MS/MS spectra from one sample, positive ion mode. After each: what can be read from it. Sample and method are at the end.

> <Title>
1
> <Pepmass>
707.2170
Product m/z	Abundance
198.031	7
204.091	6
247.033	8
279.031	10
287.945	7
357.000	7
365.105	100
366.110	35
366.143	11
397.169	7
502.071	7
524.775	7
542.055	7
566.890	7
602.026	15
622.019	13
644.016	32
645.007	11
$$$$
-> Unassigned. It comes off at 0.9 min.

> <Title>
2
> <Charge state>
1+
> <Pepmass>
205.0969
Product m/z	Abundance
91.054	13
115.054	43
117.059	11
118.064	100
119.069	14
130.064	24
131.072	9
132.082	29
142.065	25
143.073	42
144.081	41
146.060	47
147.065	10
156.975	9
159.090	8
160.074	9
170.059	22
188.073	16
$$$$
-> Level 3: C11H12N2O2 | [M+H]+ | Tryptophan or isomer | NC(Cc1c[nH]c2ccccc12)C(=O)O. Class: Organoheterocyclic compounds / Indoles and derivatives. It comes off at 1.1 min.
Annotated peaks: 170.059 C11H8NO+ (loss of H2O + NH3) | 159.090 C10H11N2+ (loss of CH2O2) | 146.060 C9H8NO+ (loss of C2H5NO) | 144.081 C10H10N+ (loss of CH3NO2) | 142.065 C10H8N+ (loss of CH5NO2) | 132.082 C9H10N+ (loss of C2H3NO2) | 130.064 C9H8N+ (loss of C2H5NO2) | 118.064 C8H8N+ (loss of C3H5NO2) | 115.054 C9H7+ (loss of C2H6N2O2) | 91.054 C7H7+ (loss of C4H6N2O2)

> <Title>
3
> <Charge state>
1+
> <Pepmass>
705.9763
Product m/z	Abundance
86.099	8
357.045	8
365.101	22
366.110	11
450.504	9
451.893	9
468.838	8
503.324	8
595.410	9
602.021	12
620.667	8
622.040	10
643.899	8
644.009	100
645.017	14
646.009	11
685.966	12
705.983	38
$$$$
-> Best formula C19H22FNO20S2 as [M+K]+; not identified further. It comes off at 1.2 min.
Annotated peaks: 705.983 precursor | 685.966 C19H21KNO20S2+ (loss of HF) | 646.009 C18H22FKNO19S+ (loss of COS) | 643.899 C16H12FKNO19S2+ (loss of C3H10O) | 622.040 C18H21FNO20S+ (loss of CHKS) | 602.021 C17H22FKNO17S+ (loss of C2O3S)

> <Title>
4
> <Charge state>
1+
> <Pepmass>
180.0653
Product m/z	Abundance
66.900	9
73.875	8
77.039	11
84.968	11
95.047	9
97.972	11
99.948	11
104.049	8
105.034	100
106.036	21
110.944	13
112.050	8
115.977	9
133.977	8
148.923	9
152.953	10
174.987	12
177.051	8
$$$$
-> Composition C9H10NO3+; not identified further. Estimated probability 0.99. It comes off at 1.8 min.
Annotated peaks: 105.034 C7H5O+ (loss of C2H5NO2) | 104.049 C7H6N+ (loss of C2H4O3) | 77.039 C6H5+ (loss of C3H5NO3)

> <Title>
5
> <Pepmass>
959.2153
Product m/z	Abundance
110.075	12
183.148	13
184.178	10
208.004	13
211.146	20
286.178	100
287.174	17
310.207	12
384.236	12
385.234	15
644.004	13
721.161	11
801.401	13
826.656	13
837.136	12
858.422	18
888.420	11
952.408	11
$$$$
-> Not annotated. It comes off at 3.9 min.

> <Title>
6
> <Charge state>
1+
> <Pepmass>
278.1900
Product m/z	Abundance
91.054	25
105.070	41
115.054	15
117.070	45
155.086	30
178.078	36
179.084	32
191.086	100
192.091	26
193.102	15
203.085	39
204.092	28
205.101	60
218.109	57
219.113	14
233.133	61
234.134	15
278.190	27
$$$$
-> Composition C20H24N+; not identified further. Likely class: Dibenzocycloheptenes. Estimated probability 1.00. It comes off at 4.6 min.
Annotated peaks: 278.190 precursor | 233.133 C18H17+ (loss of C2H7N) | 205.101 C16H13+ (loss of C4H11N) | 193.102 C15H13+ (loss of C5H11N) | 191.086 C15H11+ (loss of C5H13N) | 179.084 C14H11+ (loss of C6H13N) | 155.086 C12H11+ (loss of C8H13N) | 117.070 C9H9+ (loss of C11H15N) | 115.054 C9H7+ (loss of C11H17N) | 105.070 C8H9+ (loss of C12H15N) | 91.054 C7H7+ (loss of C13H17N)

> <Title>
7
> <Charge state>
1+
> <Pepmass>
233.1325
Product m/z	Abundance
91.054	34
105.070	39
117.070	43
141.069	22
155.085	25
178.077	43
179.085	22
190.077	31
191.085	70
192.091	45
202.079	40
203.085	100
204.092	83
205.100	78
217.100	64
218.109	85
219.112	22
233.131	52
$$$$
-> Composition C18H17+; not identified further. Likely class: Dibenzocycloheptenes. Estimated probability 1.00. Possibly an in-source product of scan 6. It comes off at 4.7 min.
Annotated peaks: 233.131 precursor | 217.100 C17H13+ (loss of CH4) | 205.100 C16H13+ (loss of C2H4) | 203.085 C16H11+ (loss of C2H6) | 191.085 C15H11+ (loss of C3H6) | 179.085 C14H11+ (loss of C4H6) | 155.085 C12H11+ (loss of C6H6) | 141.069 C11H9+ (loss of C7H8) | 117.070 C9H9+ (loss of C9H8) | 105.070 C8H9+ (loss of C10H8) | 91.054 C7H7+ (loss of C11H10)

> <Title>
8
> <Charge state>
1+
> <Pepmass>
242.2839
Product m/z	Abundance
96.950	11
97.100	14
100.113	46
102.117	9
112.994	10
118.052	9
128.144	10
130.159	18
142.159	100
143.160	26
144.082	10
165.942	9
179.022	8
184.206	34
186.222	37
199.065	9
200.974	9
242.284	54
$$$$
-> Composition C16H36N+; not identified further. Likely class: Organonitrogen compounds. Estimated probability 0.99. It comes off at 4.8 min.
Annotated peaks: 242.284 precursor | 186.222 C12H28N+ (loss of C4H8) | 184.206 C12H26N+ (loss of C4H10) | 142.159 C9H20N+ (loss of C7H16) | 130.159 C8H20N+ (loss of C8H16) | 128.144 C8H18N+ (loss of C8H18) | 100.113 C6H14N+ (loss of C10H22) | 97.100 C7H13+ (loss of C9H23N)

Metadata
Organism: Homo sapiens
Instrument: maXis
Study design: Human breast milk was extracted with different solvents to compare extraction efficiency for untargeted metabolomics. Runs include blanks, dilution tests and solvent screen samples.
Preparation in this study: Breast milk extracted with different solvents; C18 reversed-phase UHPLC, Bruker maXis Impact, positive mode LC-MS/MS.
Method: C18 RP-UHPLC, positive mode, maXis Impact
Material: breast milk
Dilution factor: 1
Data set: Breast Milk metabolomics - Solvent Screen
MassIVE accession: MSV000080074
